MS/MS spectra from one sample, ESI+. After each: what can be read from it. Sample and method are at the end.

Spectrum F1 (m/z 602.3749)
81.070 (9) [C6H9+]; 87.044 (14) [C4H7O2+]; 89.060 (77) [C4H9O2+]; 99.044 (100) [C5H7O2+]; 99.080 (21) [C6H11O+]; 117.055 (5) [C5H9O3+]; 131.070 (4); 133.086 (55) [C6H13O3+]; 143.070 (4); 143.107 (7) [C8H15O2+]; 177.112 (12) [C8H17O4+]; 187.133 (3); 195.123 (2); 231.123 (2); 231.159 (3); 239.149 (3); 259.154 (3); 303.180 (6) [C15H27O6+]; 347.207 (6); 391.232 (4); 585.349 (7) [C27H53O13+ (loss of NH3)]
ID: Likely formula C27H52O13 ([M+NH4]+, ion C27H56NO13+). Estimated probability 1.00. Elutes at 6.8 min.

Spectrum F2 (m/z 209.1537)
81.070 (5) [C6H9+ (loss of C7H12O2)]; 83.049 (4); 93.070 (6) [C7H9+ (loss of C6H12O2)]; 95.049 (3); 95.086 (4); 99.044 (3); 105.070 (4) [C8H9+ (loss of C5H12O2)]; 107.086 (9) [C8H11+ (loss of C5H10O2)]; 109.101 (100) [C8H13+ (loss of C5H8O2)]; 111.044 (3); 113.060 (5) [C6H9O2+ (loss of C7H12)]; 121.101 (19) [C9H13+ (loss of C4H8O2)]; 123.080 (5) [C8H11O+ (loss of C5H10O)]; 127.112 (5) [C8H15O+ (loss of C5H6O)]; 131.086 (4); 133.101 (6) [C10H13+ (loss of C3H8O2)]; 135.080 (5) [C9H11O+ (loss of C4H10O)]; 145.101 (6) [C11H13+ (loss of C2H8O2)]; 147.117 (3); 149.096 (19) [C10H13O+ (loss of C3H8O)]; 149.133 (11) [C11H17+ (loss of C2H4O2)]; 151.076 (3); 151.112 (14) [C10H15O+ (loss of C3H6O)]; 163.112 (7) [C11H15O+ (loss of C2H6O)]; 173.133 (7) [C13H17+ (loss of 2 H2O)]; 191.107 (8); 191.143 (15) [C13H19O+ (loss of H2O)]; 209.154 (6) [C13H21O2+ (precursor)]
ID: Composition C13H21O2+; not identified further. Estimated probability 1.00. Elutes at 6.8 min.

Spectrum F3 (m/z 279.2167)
81.070 (6) [C6H9+ (loss of C8H22O5)]; 87.081 (100) [C5H11O+ (loss of C9H20O4)]; 93.070 (7) [C7H9+ (loss of C7H22O5)]; 95.049 (7) [C6H7O+ (loss of C8H24O4)]; 99.044 (10) [C5H7O2+ (loss of C9H24O3)]; 107.086 (8) [C8H11+ (loss of C6H20O5)]; 109.065 (10) [C7H9O+ (loss of C7H22O4)]; 119.086 (8) [C9H11+ (loss of C5H20O5)]; 121.101 (7) [C9H13+ (loss of C5H18O5)]; 123.080 (7) [C8H11O+ (loss of C6H20O4)]; 133.101 (7) [C10H13+ (loss of C4H18O5)]; 135.081 (6) [C9H11O+ (loss of C5H20O4)]; 140.107 (10); 145.102 (7) [C11H13+ (loss of C3H18O5)]; 145.122 (32) [C8H17O2+ (loss of C6H14O3)]; 159.117 (7); 173.133 (6); 186.120 (8); 201.128 (7); 215.143 (7); 219.102 (6); 219.138 (10); 233.116 (7); 233.153 (7); 243.138 (9); 261.076 (13); 261.113 (7); 261.149 (18)
ID: Likely formula C14H30O5 ([M+H]+, ion C14H31O5+). Estimated probability 0.91. Elutes at 6.8 min.
Candidates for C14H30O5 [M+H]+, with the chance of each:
  CCOCC(C)OCC(C)OCC(C)OCC(C)O (12%)
  2-[2-[2-(2-ethoxypropoxy)propoxy]propoxy]propan-1-ol, CCOC(C)COC(C)COC(C)COC(C)CO (10%)
  none of these (78%)

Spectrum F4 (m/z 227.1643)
81.070 (4); 83.049 (4); 85.065 (5) [C5H9O+ (loss of C8H14O2)]; 93.070 (7) [C7H9+ (loss of C6H14O3)]; 95.086 (4); 97.065 (3); 100.112 (8); 105.070 (3); 107.086 (10) [C8H11+ (loss of C5H12O3)]; 109.065 (4) [C7H9O+ (loss of C6H14O2)]; 109.101 (100) [C8H13+ (loss of C5H10O3)]; 121.101 (15) [C9H13+ (loss of C4H10O3)]; 123.080 (9) [C8H11O+ (loss of C5H12O2)]; 123.117 (2); 127.112 (16) [C8H15O+ (loss of C5H8O2)]; 131.086 (3); 133.101 (18) [C10H13+ (loss of C3H10O3)]; 135.081 (5); 139.112 (2); 147.117 (4); 149.096 (3); 149.133 (20) [C11H17+ (loss of C2H6O3)]; 151.112 (7) [C10H15O+ (loss of C3H8O2)]; 163.112 (2); 169.086 (4) [C9H13O3+ (loss of C4H10)]; 173.133 (11) [C13H17+ (loss of 3 H2O)]; 191.143 (15) [C13H19O+ (loss of 2 H2O)]; 209.151 (6)
ID: Likely formula C13H22O3 ([M+H]+, ion C13H23O3+). Estimated probability 0.91. Elutes at 6.8 min.

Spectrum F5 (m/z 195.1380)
79.054 (6) [C6H7+ (loss of C6H12O2)]; 81.070 (8) [C6H9+ (loss of C6H10O2)]; 85.065 (17) [C5H9O+ (loss of C7H10O)]; 91.054 (7) [C7H7+ (loss of C5H12O2)]; 93.070 (21) [C7H9+ (loss of C5H10O2)]; 95.049 (9) [C6H7O+ (loss of C6H12O)]; 95.086 (10) [C7H11+ (loss of C5H8O2)]; 105.070 (6) [C8H9+ (loss of C4H10O2)]; 107.086 (22) [C8H11+ (loss of C4H8O2)]; 109.065 (9) [C7H9O+ (loss of C5H10O)]; 109.101 (15) [C8H13+ (loss of C4H6O2)]; 111.080 (15) [C7H11O+ (loss of C5H8O)]; 119.086 (24) [C9H11+ (loss of C3H8O2)]; 121.101 (63) [C9H13+ (loss of C3H6O2)]; 123.080 (8) [C8H11O+ (loss of C4H8O)]; 131.086 (7) [C10H11+ (loss of C2H8O2)]; 133.101 (10) [C10H13+ (loss of C2H6O2)]; 135.081 (9) [C9H11O+ (loss of C3H8O)]; 135.117 (39) [C10H15+ (loss of C2H4O2)]; 137.060 (6) [C8H9O2+ (loss of C4H10)]; 137.096 (100) [C9H13O+ (loss of C3H6O)]; 149.096 (10) [C10H13O+ (loss of C2H6O)]; 149.133 (25) [C11H17+ (loss of CH2O2)]; 153.091 (9) [C9H13O2+ (loss of C3H6)]; 159.117 (33) [C12H15+ (loss of 2 H2O)]; 177.091 (9); 177.127 (44) [C12H17O+ (loss of H2O)]; 195.138 (43) [C12H19O2+ (precursor)]
ID: Composition C12H19O2+; not identified further. Estimated probability 1.00. Elutes at 6.8 min.

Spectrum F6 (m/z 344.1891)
83.049 (59) [C5H7O+]; 88.022 (6) [C3H6NS+]; 88.039 (3); 93.070 (4); 107.086 (3); 112.112 (11) [C7H14N+]; 128.053 (3); 133.101 (3); 135.117 (3); 144.084 (4) [C7H14NS+]; 154.159 (3); 156.084 (3); 157.105 (5) [C9H17S+ (loss of C8H13NO4)]; 164.143 (4) [C11H18N+ (loss of C6H12O4S)]; 166.159 (7) [C11H20N+ (loss of C6H10O4S)]; 167.089 (13) [C10H15S+ (loss of C7H15NO4)]; 169.104 (4); 185.123 (3); 187.115 (4) [C10H19OS+ (loss of C7H11NO3)]; 198.131 (83) [C11H20NS+ (loss of C6H10O4)]; 200.147 (10) [C11H22NS+ (loss of C6H8O4)]; 210.149 (4); 212.165 (9) [C12H22NO2+ (loss of C5H8O2S)]; 216.142 (100) [C11H22NOS+ (loss of C6H8O3)]; 233.094 (5); 244.137 (16) [C12H22NO2S+ (loss of C5H8O2)]; 262.147 (75) [C12H24NO3S+ (loss of C5H6O)]; 326.178 (3)
ID: Likely formula C17H29NO4S ([M+H]+, ion C17H30NO4S+). Estimated probability 0.87. Elutes at 6.8 min.

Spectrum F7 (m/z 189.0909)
77.006 (2); 83.086 (3); 91.021 (2); 105.070 (2) [C8H9+ (loss of C4H4O2)]; 119.086 (3) [C9H11+ (loss of C3H2O2)]; 128.062 (2); 129.070 (5) [C10H9+ (loss of C2H4O2)]; 131.085 (2); 133.101 (3) [C10H13+ (loss of C2O2)]; 143.086 (4) [C11H11+ (loss of CH2O2)]; 145.101 (2); 147.081 (7) [C10H11O+ (loss of C2H2O)]; 147.117 (3); 161.096 (11) [C11H13O+ (loss of CO)]; 171.081 (61) [C12H11O+ (loss of H2O)]; 171.115 (2); 189.091 (100) [C12H13O2+ (precursor)]
ID: Composition C12H13O2+; not identified further. Estimated probability 1.00. Elutes at 6.8 min.

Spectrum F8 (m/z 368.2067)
101.060 (22) [C5H9O2+]; 105.070 (22) [C8H9+]; 107.086 (14) [C8H11+]; 121.101 (13) [C9H13+]; 133.101 (13) [C10H13+]; 144.066 (15); 145.101 (24) [C11H13+]; 159.117 (13) [C12H15+]; 227.143 (12) [C16H19O+ (loss of C3H11NO5)]; 245.154 (16) [C16H21O2+ (loss of C3H9NO4)]; 255.138 (14) [C17H19O2+ (loss of C2H11NO4)]; 259.134 (14) [C16H19O3+ (loss of C3H11NO3)]; 259.169 (21) [C17H23O2+ (loss of C2H7NO4)]; 269.154 (26) [C18H21O2+ (loss of CH9NO4)]; 273.149 (16) [C17H21O3+ (loss of C2H9NO3)]; 287.129 (14) [C17H19O4+ (loss of C2H11NO2)]; 287.164 (48) [C18H23O3+ (loss of CH7NO3)]; 291.160 (15) [C17H23O4+ (loss of C2H7NO2)]; 305.139 (33) [C17H21O5+ (loss of C2H9NO)]; 305.175 (44) [C18H25O4+ (loss of CH5NO2)]; 315.159 (56) [C19H23O4+ (loss of 2 H2O + NH3)]; 315.196 (18); 333.133 (37); 333.170 (100) [C19H25O5+ (loss of H2O + NH3)]; 333.206 (20); 351.144 (42); 351.181 (65) [C19H27O6+ (loss of NH3)]; 351.217 (16)
ID: Likely formula C19H26O6 ([M+NH4]+, ion C19H30NO6+). Estimated probability 0.97. Elutes at 6.8 min.

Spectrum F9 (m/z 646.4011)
81.070 (6) [C6H9+]; 87.044 (9) [C4H7O2+]; 89.060 (48) [C4H9O2+]; 99.044 (100) [C5H7O2+]; 99.080 (17) [C6H11O+]; 117.055 (4) [C5H9O3+]; 133.086 (34) [C6H13O3+]; 143.070 (3); 143.107 (4); 161.081 (2); 177.112 (6) [C8H17O4+]; 187.133 (3); 259.154 (2); 303.181 (3); 629.376 (4) [C29H57O14+ (loss of NH3)]
ID: Likely formula C29H56O14 ([M+NH4]+, ion C29H60NO14+). Class: Carboxylic acids and derivatives. Estimated probability 0.99. Elutes at 6.8 min.
Candidates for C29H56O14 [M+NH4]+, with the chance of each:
  C#CCOCCOCCOCCOCCOCCOCCOCCOCCOCCOCCOCCOCCOCCO (21%)
  none of these (79%)

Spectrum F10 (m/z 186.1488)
79.054 (4) [C6H7+ (loss of C4H13NO2)]; 81.070 (100) [C6H9+ (loss of C4H11NO2)]; 83.086 (5) [C6H11+ (loss of C4H9NO2)]; 85.065 (32) [C5H9O+ (loss of C5H11NO)]; 91.054 (12) [C7H7+ (loss of C3H13NO2)]; 93.070 (3); 95.085 (4); 97.101 (3); 105.070 (5) [C8H9+ (loss of C2H11NO2)]; 107.086 (7) [C8H11+ (loss of C2H9NO2)]; 109.101 (14) [C8H13+ (loss of C2H7NO2)]; 123.117 (33) [C9H15+ (loss of CH5NO2)]; 133.101 (33) [C10H13+ (loss of 2 H2O + NH3)]; 151.112 (20) [C10H15O+ (loss of H2O + NH3)]; 169.122 (16) [C10H17O2+ (loss of NH3)]; 186.149 (6) [C10H20NO2+ (precursor)]
ID: Composition C10H20NO2+; not identified further. Estimated probability 1.00. Elutes at 6.9 min.

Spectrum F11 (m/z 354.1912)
84.081 (11); 99.044 (14) [C5H7O2+]; 107.086 (13) [C8H11+]; 109.065 (14) [C7H9O+]; 109.101 (12) [C8H13+]; 119.085 (15) [C9H11+]; 121.101 (12) [C9H13+]; 130.086 (32); 133.101 (12) [C10H13+]; 135.081 (12) [C9H11O+]; 149.096 (14) [C10H13O+]; 217.122 (12) [C14H17O2+ (loss of C4H11NO4)]; 227.143 (12) [C16H19O+ (loss of C2H9NO5)]; 231.138 (20) [C15H19O2+ (loss of C3H9NO4)]; 245.154 (24) [C16H21O2+ (loss of C2H7NO4)]; 255.138 (18) [C17H19O2+ (loss of CH9NO4)]; 259.133 (15) [C16H19O3+ (loss of C2H9NO3)]; 273.149 (48) [C17H21O3+ (loss of CH7NO3)]; 273.184 (12); 277.144 (12) [C16H21O4+ (loss of C2H7NO2)]; 291.159 (49) [C17H23O4+ (loss of CH5NO2)]; 301.144 (40) [C18H21O4+ (loss of 2 H2O + NH3)]; 301.180 (21); 319.154 (100) [C18H23O5+ (loss of H2O + NH3)]; 319.191 (28); 337.128 (13); 337.164 (90) [C18H25O6+ (loss of NH3)]; 354.190 (15) [C18H28NO6+ (precursor)]
ID: Composition C18H28NO6+; not identified further. Estimated probability 1.00. Elutes at 6.9 min.

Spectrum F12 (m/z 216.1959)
79.054 (5) [C6H7+ (loss of C6H19NO2)]; 81.070 (32) [C6H9+ (loss of C6H17NO2)]; 83.086 (46) [C6H11+ (loss of C6H15NO2)]; 85.065 (5) [C5H9O+ (loss of C7H17NO)]; 85.101 (4); 86.060 (3); 93.070 (16) [C7H9+ (loss of C5H17NO2)]; 95.086 (24) [C7H11+ (loss of C5H15NO2)]; 97.065 (17) [C6H9O+ (loss of C6H17NO)]; 97.101 (37) [C7H13+ (loss of C5H13NO2)]; 100.076 (7) [C5H10NO+ (loss of C7H16O)]; 107.086 (32) [C8H11+ (loss of C4H15NO2)]; 109.101 (11) [C8H13+ (loss of C4H13NO2)]; 111.081 (17) [C7H11O+ (loss of C5H15NO)]; 111.117 (4); 114.091 (7) [C6H12NO+ (loss of C6H14O)]; 115.075 (4) [C6H11O2+ (loss of C6H15N)]; 121.101 (27) [C9H13+ (loss of C3H13NO2)]; 123.117 (8) [C9H15+ (loss of C3H11NO2)]; 125.096 (16); 128.107 (4); 135.117 (12) [C10H15+ (loss of C2H11NO2)]; 139.112 (7) [C9H15O+ (loss of C3H11NO)]; 163.148 (100) [C12H19+ (loss of 2 H2O + NH3)]; 181.159 (49) [C12H21O+ (loss of H2O + NH3)]; 198.185 (24) [C12H24NO+ (loss of H2O)]; 199.169 (4) [C12H23O2+ (loss of NH3)]; 216.196 (10) [C12H26NO2+ (precursor)]
ID: Composition C12H26NO2+; not identified further. Estimated probability 1.00. Elutes at 6.9 min.

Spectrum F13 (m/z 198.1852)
79.055 (11) [C6H7+ (loss of C6H17NO)]; 81.070 (42) [C6H9+ (loss of C6H15NO)]; 83.086 (81) [C6H11+ (loss of C6H13NO)]; 85.065 (9) [C5H9O+ (loss of C7H15N)]; 86.060 (18) [C4H8NO+ (loss of C8H16)]; 93.070 (20) [C7H9+ (loss of C5H15NO)]; 95.086 (27) [C7H11+ (loss of C5H13NO)]; 97.065 (34) [C6H9O+ (loss of C6H15N)]; 97.101 (62) [C7H13+ (loss of C5H11NO)]; 100.076 (25) [C5H10NO+ (loss of C7H14)]; 107.086 (40) [C8H11+ (loss of C4H13NO)]; 109.101 (15) [C8H13+ (loss of C4H11NO)]; 111.081 (28) [C7H11O+ (loss of C5H13N)]; 114.091 (24) [C6H12NO+ (loss of C6H12)]; 121.101 (37) [C9H13+ (loss of C3H11NO)]; 123.117 (10) [C9H15+ (loss of C3H9NO)]; 125.096 (19) [C8H13O+ (loss of C4H11N)]; 128.107 (15) [C7H14NO+ (loss of C5H10)]; 135.117 (17) [C10H15+ (loss of C2H9NO)]; 136.022 (8); 139.112 (9) [C9H15O+ (loss of C3H9N)]; 156.175 (11) [C10H22N+ (loss of C2H2O)]; 163.148 (100) [C12H19+ (loss of H2O + NH3)]; 180.110 (12); 180.148 (15); 181.086 (13); 181.159 (57) [C12H21O+ (loss of NH3)]; 198.185 (98) [C12H24NO+ (precursor)]
ID: Composition C12H24NO+; not identified further. Estimated probability 1.00. Elutes at 6.9 min.

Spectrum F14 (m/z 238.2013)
83.086 (3); 89.060 (43) [C4H9O2+ (loss of C7H19NO2)]; 101.096 (10) [C6H13O+ (loss of C5H15NO3)]; 103.075 (100) [C5H11O2+ (loss of C6H17NO2)]; 111.081 (2); 112.084 (2); 133.086 (8); 145.122 (15) [C8H17O2+ (loss of C3H11NO2)]; 147.102 (13); 165.112 (21) [C7H17O4+ (loss of C4H11N)]; 178.085 (3); 182.090 (2); 192.137 (2); 220.137 (3); 221.118 (3); 221.175 (27) [C11H25O4+ (loss of NH3)]
ID: Composition C11H28NO4+; not identified further. Estimated probability 0.94. Elutes at 6.9 min.

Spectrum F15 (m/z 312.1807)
81.070 (3); 93.070 (3); 98.060 (19); 107.086 (5) [C8H11+]; 109.065 (2); 109.101 (39) [C8H13+]; 111.044 (3); 111.081 (4); 113.060 (3); 121.101 (5) [C9H13+ (loss of C7H13NO5)]; 123.117 (6) [C9H15+ (loss of C7H11NO5)]; 131.086 (3); 133.102 (2); 144.066 (100); 149.096 (5) [C10H13O+ (loss of C6H13NO4)]; 151.112 (5) [C10H15O+ (loss of C6H11NO4)]; 177.091 (3); 217.122 (2); 221.081 (6); 231.139 (5) [C15H19O2+ (loss of CH7NO3)]; 235.133 (5) [C14H19O3+ (loss of C2H7NO2)]; 249.148 (5) [C15H21O3+ (loss of CH5NO2)]; 259.133 (5) [C16H19O3+ (loss of 2 H2O + NH3)]; 259.169 (3); 277.144 (18) [C16H21O4+ (loss of H2O + NH3)]; 277.179 (3); 295.154 (12) [C16H23O5+ (loss of NH3)]; 312.183 (5) [C16H26NO5+ (precursor)]
ID: Composition C16H26NO5+; not identified further. Estimated probability 0.99. Elutes at 6.9 min.

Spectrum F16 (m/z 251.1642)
81.070 (14) [C6H9+ (loss of C9H14O3)]; 83.049 (33) [C5H7O+ (loss of C10H16O2)]; 93.070 (18) [C7H9+ (loss of C8H14O3)]; 95.086 (14) [C7H11+ (loss of C8H12O3)]; 99.044 (100) [C5H7O2+ (loss of C10H16O)]; 105.070 (14) [C8H9+ (loss of C7H14O3)]; 107.086 (23) [C8H11+ (loss of C7H12O3)]; 109.065 (31) [C7H9O+ (loss of C8H14O2)]; 119.086 (16) [C9H11+ (loss of C6H12O3)]; 123.080 (44) [C8H11O+ (loss of C7H12O2)]; 133.101 (20) [C10H13+ (loss of C5H10O3)]; 135.081 (19) [C9H11O+ (loss of C6H12O2)]; 145.101 (18) [C11H13+ (loss of C4H10O3)]; 147.117 (17) [C11H15+ (loss of C4H8O3)]; 149.096 (24) [C10H13O+ (loss of C5H10O2)]; 151.112 (27) [C10H15O+ (loss of C5H8O2)]; 173.132 (17) [C13H17+ (loss of C2H6O3)]; 175.112 (33) [C12H15O+ (loss of C3H8O2)]; 177.091 (19) [C11H13O2+ (loss of C4H10O)]; 191.107 (14) [C12H15O2+ (loss of C3H8O)]; 191.143 (16) [C13H19O+ (loss of C2H4O2)]; 193.123 (16) [C12H17O2+ (loss of C3H6O)]; 205.122 (14) [C13H17O2+ (loss of C2H6O)]; 215.143 (20) [C15H19O+ (loss of 2 H2O)]; 223.095 (16); 233.118 (20); 233.154 (50) [C15H21O2+ (loss of H2O)]; 251.164 (30) [C15H23O3+ (precursor)]
ID: Composition C15H23O3+; not identified further. Estimated probability 1.00. Elutes at 6.9 min.

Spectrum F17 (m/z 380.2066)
85.065 (13) [C5H9O+]; 93.070 (9) [C7H9+]; 97.065 (10) [C6H9O+]; 107.085 (11) [C8H11+]; 115.076 (15) [C6H11O2+]; 135.080 (11) [C9H11O+]; 153.091 (12) [C9H13O2+]; 171.117 (10) [C13H15+]; 173.096 (10) [C12H13O+]; 239.144 (9) [C17H19O+ (loss of C3H11NO5)]; 253.159 (11) [C18H21O+ (loss of C2H9NO5)]; 257.154 (19) [C17H21O2+ (loss of C3H9NO4)]; 271.169 (16) [C18H23O2+ (loss of C2H7NO4)]; 281.154 (17) [C19H21O2+ (loss of CH9NO4)]; 285.149 (17) [C18H21O3+ (loss of C2H9NO3)]; 299.164 (43) [C19H23O3+ (loss of CH7NO3)]; 303.159 (16) [C18H23O4+ (loss of C2H7NO2)]; 309.149 (9) [C20H21O3+ (loss of H9NO3)]; 317.138 (15) [C18H21O5+ (loss of C2H9NO)]; 317.175 (39) [C19H25O4+ (loss of CH5NO2)]; 327.159 (41) [C20H23O4+ (loss of 2 H2O + NH3)]; 327.197 (13); 345.133 (16); 345.170 (100) [C20H25O5+ (loss of H2O + NH3)]; 345.206 (10); 363.143 (22); 363.181 (99) [C20H27O6+ (loss of NH3)]; 380.209 (27) [C20H30NO6+ (precursor)]
ID: Likely formula C20H26O6 ([M+NH4]+, ion C20H30NO6+). Estimated probability 0.97. Elutes at 6.9 min.

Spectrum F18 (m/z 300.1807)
98.060 (25) [C5H8NO+]; 99.044 (6) [C5H7O2+]; 107.086 (14) [C8H11+ (loss of C7H15NO5)]; 111.081 (8) [C7H11O+ (loss of C8H15NO4)]; 111.117 (29) [C8H15+ (loss of C7H11NO5)]; 113.060 (13) [C6H9O2+ (loss of C9H17NO3)]; 121.101 (7) [C9H13+ (loss of C6H13NO5)]; 123.080 (11) [C8H11O+ (loss of C7H15NO4)]; 125.096 (8) [C8H13O+ (loss of C7H13NO4)]; 137.096 (7) [C9H13O+ (loss of C6H13NO4)]; 144.066 (65) [C6H10NO3+ (loss of C9H16O2)]; 153.091 (9) [C9H13O2+ (loss of C6H13NO3)]; 157.122 (6) [C9H17O2+ (loss of C6H9NO3)]; 163.112 (7) [C11H15O+ (loss of C4H11NO4)]; 165.091 (8) [C10H13O2+ (loss of C5H13NO3)]; 177.127 (7) [C12H17O+ (loss of C3H9NO4)]; 181.086 (26) [C10H13O3+ (loss of C5H13NO2)]; 181.122 (11) [C11H17O2+ (loss of C4H9NO3)]; 205.122 (13) [C13H17O2+ (loss of C2H9NO3)]; 207.102 (10) [C12H15O3+ (loss of C3H11NO2)]; 212.062 (6); 219.138 (8) [C14H19O2+ (loss of CH7NO3)]; 223.133 (39) [C13H19O3+ (loss of C2H7NO2)]; 225.112 (20) [C12H17O4+ (loss of C3H9NO)]; 237.148 (7) [C14H21O3+ (loss of CH5NO2)]; 247.133 (14) [C15H19O3+ (loss of 2 H2O + NH3)]; 265.144 (64) [C15H21O4+ (loss of H2O + NH3)]; 283.154 (100) [C15H23O5+ (loss of NH3)]
ID: Composition C15H26NO5+; not identified further. Class: Carboxylic acids and derivatives. Estimated probability 1.00. Elutes at 6.9 min.

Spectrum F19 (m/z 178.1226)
86.060 (12) [C4H8NO+ (loss of C7H8)]; 91.054 (3); 105.034 (21) [C7H5O+ (loss of C4H11N)]; 109.065 (4); 119.049 (96) [C8H7O+ (loss of C3H9N)]; 136.076 (2); 178.123 (100) [C11H16NO+ (precursor)]
ID: Likely formula C11H15NO ([M+H]+, ion C11H16NO+). Class: Benzene and substituted derivatives. Estimated probability 1.00. Elutes at 7.0 min.

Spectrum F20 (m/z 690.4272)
81.070 (9) [C6H9+]; 87.044 (15) [C4H7O2+]; 89.060 (81) [C4H9O2+]; 99.044 (100) [C5H7O2+]; 99.080 (17) [C6H11O+]; 117.055 (5) [C5H9O3+]; 131.070 (4); 133.086 (54) [C6H13O3+]; 143.070 (3); 143.107 (7) [C8H15O2+]; 177.112 (12) [C8H17O4+]; 187.133 (3); 215.128 (5) [C11H19O4+]; 231.123 (2); 231.159 (2); 259.155 (2); 303.180 (3); 347.207 (2); 391.232 (3); 435.261 (2); 673.400 (2)
ID: Likely formula C31H60O15 ([M+NH4]+, ion C31H64NO15+). Class: Organooxygen compounds. Estimated probability 0.99. Elutes at 7.0 min.
Candidates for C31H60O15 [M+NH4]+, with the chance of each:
  C#CCOCCOCCOCCOCCOCCOCCOCCOCCOCCOCCOCCOCCOCCOCCO (19%)
  C=CC(=O)OCCOCCOCCOCCOCCOCCOCCOCCOCCOCCOCCOCCOCCOCC (6%)
  none of these (75%)

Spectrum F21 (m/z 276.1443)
87.044 (34) [C4H7O2+ (loss of C8H15NO4)]; 95.086 (5) [C7H11+ (loss of C5H11NO6)]; 97.065 (3); 99.044 (2); 101.060 (2); 111.044 (2); 113.096 (2); 115.075 (2); 129.091 (2); 131.086 (3); 132.089 (4); 145.085 (2); 155.070 (100) [C8H11O3+ (loss of C4H11NO3)]; 173.081 (21) [C8H13O4+ (loss of C4H9NO2)]; 191.091 (3); 223.132 (2); 230.116 (3); 231.120 (3); 241.107 (11) [C12H17O5+ (loss of H2O + NH3)]; 258.113 (3); 259.118 (60) [C12H19O6+ (loss of NH3)]; 259.157 (3); 276.141 (14) [C12H22NO6+ (precursor)]
ID: Composition C12H22NO6+; not identified further. Estimated probability 1.00. Elutes at 7.0 min.

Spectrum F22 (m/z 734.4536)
81.070 (6) [C6H9+]; 87.044 (11) [C4H7O2+]; 89.060 (55) [C4H9O2+]; 99.044 (100) [C5H7O2+]; 99.080 (14) [C6H11O+]; 117.055 (4); 131.070 (3); 133.086 (39) [C6H13O3+]; 143.070 (3); 143.107 (5) [C8H15O2+]; 177.112 (8) [C8H17O4+]; 187.133 (2)
ID: Likely formula C33H64O16 ([M+NH4]+, ion C33H68NO16+). Estimated probability 0.97. Elutes at 7.0 min.

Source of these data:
Source given for the study: environmental samples
MS platform: Q Exactive
Study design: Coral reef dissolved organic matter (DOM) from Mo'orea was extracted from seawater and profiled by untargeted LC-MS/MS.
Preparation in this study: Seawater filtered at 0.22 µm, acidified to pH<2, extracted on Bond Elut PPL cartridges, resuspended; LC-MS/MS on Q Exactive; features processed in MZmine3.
Method: Q Exactive LC-MS/MS, PPL extract
Material: seawater DOM (PPL extract)
Setting: coral reef, Mo'orea
Data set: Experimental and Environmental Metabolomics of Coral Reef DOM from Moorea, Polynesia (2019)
